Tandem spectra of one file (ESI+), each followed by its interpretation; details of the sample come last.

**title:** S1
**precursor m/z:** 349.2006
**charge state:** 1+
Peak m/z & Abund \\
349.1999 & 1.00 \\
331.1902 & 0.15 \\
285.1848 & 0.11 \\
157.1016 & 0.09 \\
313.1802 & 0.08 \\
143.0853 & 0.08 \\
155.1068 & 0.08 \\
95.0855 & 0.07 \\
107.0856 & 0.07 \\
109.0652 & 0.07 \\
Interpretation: Ion C20H29O5+, likely [M+H]+ of C20H28O5; structure open. (p = 0.83). It comes off at 8.7 min.
Assigned peaks: 95.0855 = C7H11+; 107.0856 = C8H11+; 109.0652 = C7H9O+; 143.0853 = C11H11+; 155.1068 = C9H15O2+; 157.1016 = C12H13+; 285.1848 = C19H25O2+; 313.1802 = C20H25O3+; 331.1902 = C20H27O4+; 349.1999 = precursor

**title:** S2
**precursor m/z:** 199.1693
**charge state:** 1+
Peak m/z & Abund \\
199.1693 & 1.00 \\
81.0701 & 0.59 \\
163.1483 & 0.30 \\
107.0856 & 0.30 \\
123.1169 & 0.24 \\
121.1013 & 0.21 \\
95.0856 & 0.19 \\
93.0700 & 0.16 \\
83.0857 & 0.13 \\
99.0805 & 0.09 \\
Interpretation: Composition C12H23O2+; not identified further. (p = 1.00). It comes off at 8.7 min.
Assigned peaks: 81.0701 = C6H9+; 83.0857 = C6H11+; 93.0700 = C7H9+; 95.0856 = C7H11+; 99.0805 = C6H11O+; 107.0856 = C8H11+; 121.1013 = C9H13+; 123.1169 = C9H15+; 163.1483 = C12H19+; 199.1693 = precursor

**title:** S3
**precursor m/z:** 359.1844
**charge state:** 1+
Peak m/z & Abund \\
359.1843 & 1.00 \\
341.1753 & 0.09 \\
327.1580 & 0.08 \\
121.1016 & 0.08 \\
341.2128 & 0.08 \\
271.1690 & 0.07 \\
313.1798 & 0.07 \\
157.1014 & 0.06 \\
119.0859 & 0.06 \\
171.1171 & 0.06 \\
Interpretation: Composition C21H27O5+; not identified further. May be an in-source fragment. (p = 0.97). It comes off at 8.8 min.
Assigned peaks: 119.0859 = C9H11+; 121.1016 = C9H13+; 157.1014 = C12H13+; 171.1171 = C13H15+; 271.1690 = C18H23O2+; 313.1798 = C20H25O3+; 341.1753 = C21H25O4+; 359.1843 = precursor

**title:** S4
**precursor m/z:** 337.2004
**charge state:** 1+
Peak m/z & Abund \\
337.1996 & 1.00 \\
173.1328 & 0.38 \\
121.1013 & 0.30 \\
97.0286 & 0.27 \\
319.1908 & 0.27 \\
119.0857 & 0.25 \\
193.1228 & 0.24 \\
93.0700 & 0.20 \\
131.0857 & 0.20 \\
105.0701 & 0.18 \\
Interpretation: Composition C19H29O5+; not identified further. Another ion of the same compound would help confirm this. (p = 0.95). It comes off at 8.8 min.
Assigned peaks: 93.0700 = C7H9+; 97.0286 = C5H5O2+; 105.0701 = C8H9+; 119.0857 = C9H11+; 121.1013 = C9H13+; 131.0857 = C10H11+; 173.1328 = C13H17+; 193.1228 = C12H17O2+; 319.1908 = C19H27O4+; 337.1996 = precursor

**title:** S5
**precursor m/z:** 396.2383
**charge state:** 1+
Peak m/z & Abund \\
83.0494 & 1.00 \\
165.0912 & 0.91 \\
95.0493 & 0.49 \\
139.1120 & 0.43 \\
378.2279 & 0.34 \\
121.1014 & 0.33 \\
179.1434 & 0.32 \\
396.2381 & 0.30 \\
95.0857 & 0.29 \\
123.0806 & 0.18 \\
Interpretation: Composition C21H34NO6+; not identified further. (p = 1.00). It comes off at 8.8 min.
Assigned peaks: 83.0494 = C5H7O+; 95.0493 = C6H7O+; 95.0857 = C7H11+; 121.1014 = C9H13+; 123.0806 = C8H11O+; 139.1120 = C9H15O+; 165.0912 = C10H13O2+; 179.1434 = C12H19O+; 378.2279 = C21H32NO5+; 396.2381 = precursor

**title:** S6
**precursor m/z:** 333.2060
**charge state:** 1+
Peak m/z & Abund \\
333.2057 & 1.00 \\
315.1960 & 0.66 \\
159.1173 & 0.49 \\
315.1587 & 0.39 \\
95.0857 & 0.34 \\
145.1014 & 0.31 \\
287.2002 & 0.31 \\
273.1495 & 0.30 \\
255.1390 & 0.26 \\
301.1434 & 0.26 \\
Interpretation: Composition C20H29O4+; not identified further. (p = 0.99). It comes off at 8.8 min.
Assigned peaks: 95.0857 = C7H11+; 145.1014 = C11H13+; 159.1173 = C12H15+; 255.1390 = C17H19O2+; 273.1495 = C17H21O3+; 287.2002 = C19H27O2+; 315.1960 = C20H27O3+; 333.2057 = precursor

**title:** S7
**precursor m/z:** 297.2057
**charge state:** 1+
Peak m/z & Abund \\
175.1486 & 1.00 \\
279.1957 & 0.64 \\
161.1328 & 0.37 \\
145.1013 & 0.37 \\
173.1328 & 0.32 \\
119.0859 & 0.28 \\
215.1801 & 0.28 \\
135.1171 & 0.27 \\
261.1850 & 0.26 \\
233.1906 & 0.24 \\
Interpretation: Composition C17H29O4+; not identified further. (p = 0.97). It comes off at 8.7 min.
Assigned peaks: 119.0859 = C9H11+; 135.1171 = C10H15+; 145.1013 = C11H13+; 161.1328 = C12H17+; 175.1486 = C13H19+; 215.1801 = C16H23+; 233.1906 = C16H25O+; 261.1850 = C17H25O2+; 279.1957 = C17H27O3+

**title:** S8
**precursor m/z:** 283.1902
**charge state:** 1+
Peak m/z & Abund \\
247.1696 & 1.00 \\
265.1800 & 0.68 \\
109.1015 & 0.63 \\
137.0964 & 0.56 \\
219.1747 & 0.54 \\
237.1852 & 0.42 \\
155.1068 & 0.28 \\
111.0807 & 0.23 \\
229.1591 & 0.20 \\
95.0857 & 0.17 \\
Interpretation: Composition C16H27O4+; not identified further. (p = 0.99). It comes off at 8.7 min.
Assigned peaks: 95.0857 = C7H11+; 109.1015 = C8H13+; 111.0807 = C7H11O+; 137.0964 = C9H13O+; 155.1068 = C9H15O2+; 219.1747 = C15H23O+; 229.1591 = C16H21O+; 237.1852 = C15H25O2+; 247.1696 = C16H23O2+; 265.1800 = C16H25O3+

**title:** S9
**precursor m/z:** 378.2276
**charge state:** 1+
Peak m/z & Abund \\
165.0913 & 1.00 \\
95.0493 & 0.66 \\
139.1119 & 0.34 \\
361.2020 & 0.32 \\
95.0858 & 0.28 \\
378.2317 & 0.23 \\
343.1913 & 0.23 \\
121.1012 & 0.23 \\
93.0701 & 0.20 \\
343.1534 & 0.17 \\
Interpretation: Composition C21H32NO5+; not identified further. (p = 1.00) Possibly an in-source product of S5. It comes off at 8.8 min.
Assigned peaks: 93.0701 = C7H9+; 95.0493 = C6H7O+; 95.0858 = C7H11+; 121.1012 = C9H13+; 139.1119 = C9H15O+; 165.0913 = C10H13O2+; 343.1913 = C21H27O4+; 361.2020 = C21H29O5+; 378.2317 = precursor

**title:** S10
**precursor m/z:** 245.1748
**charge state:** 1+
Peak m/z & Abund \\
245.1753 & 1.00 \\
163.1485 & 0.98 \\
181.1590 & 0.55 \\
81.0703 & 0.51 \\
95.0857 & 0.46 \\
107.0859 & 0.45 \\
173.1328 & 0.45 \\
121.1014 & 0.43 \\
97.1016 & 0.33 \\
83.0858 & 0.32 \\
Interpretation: Level 3: C13H24O4 | [M+H]+ | Brassylic acid or isomer | O=C(O)CCCCCCCCCCCC(=O)O Lipid shorthand: FA 13:1;O2. Chain, branch and double-bond positions are not determined. Class: Fatty Acyls. It comes off at 8.7 min.
Assigned peaks: 81.0703 = C6H9+; 83.0858 = C6H11+; 95.0857 = C7H11+; 97.1016 = C7H13+; 107.0859 = C8H11+; 121.1014 = C9H13+; 163.1485 = C12H19+; 173.1328 = C13H17+; 181.1590 = C12H21O+; 245.1753 = precursor

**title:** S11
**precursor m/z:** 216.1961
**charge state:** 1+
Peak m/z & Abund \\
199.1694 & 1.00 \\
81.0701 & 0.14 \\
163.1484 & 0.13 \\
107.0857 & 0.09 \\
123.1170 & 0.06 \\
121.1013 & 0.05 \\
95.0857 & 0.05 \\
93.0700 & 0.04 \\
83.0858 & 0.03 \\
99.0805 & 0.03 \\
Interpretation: Composition C12H26NO2+; not identified further. Likely class: Organooxygen compounds. (p = 1.00). It comes off at 8.7 min.
Assigned peaks: 81.0701 = C6H9+; 95.0857 = C7H11+; 107.0857 = C8H11+; 121.1013 = C9H13+; 123.1170 = C9H15+; 163.1484 = C12H19+; 199.1694 = C12H23O2+

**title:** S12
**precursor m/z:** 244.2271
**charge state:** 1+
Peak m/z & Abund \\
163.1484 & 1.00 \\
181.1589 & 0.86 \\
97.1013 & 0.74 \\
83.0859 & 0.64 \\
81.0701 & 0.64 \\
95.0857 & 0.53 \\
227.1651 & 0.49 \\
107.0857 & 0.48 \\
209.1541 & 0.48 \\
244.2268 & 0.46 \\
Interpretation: Composition C14H30NO2+; not identified further. (p = 0.99). It comes off at 8.7 min.
Assigned peaks: 81.0701 = C6H9+; 83.0859 = C6H11+; 95.0857 = C7H11+; 97.1013 = C7H13+; 107.0857 = C8H11+; 163.1484 = C12H19+; 181.1589 = C12H21O+; 244.2268 = precursor

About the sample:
Source given for the study: environmental samples
Acquired on: Q-Exactive
Preparation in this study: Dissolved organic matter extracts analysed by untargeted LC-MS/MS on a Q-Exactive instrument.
Method: Q-Exactive LC-MS/MS
Material: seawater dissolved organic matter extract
Data set: DOM Scripps Pier - 02162016
Repository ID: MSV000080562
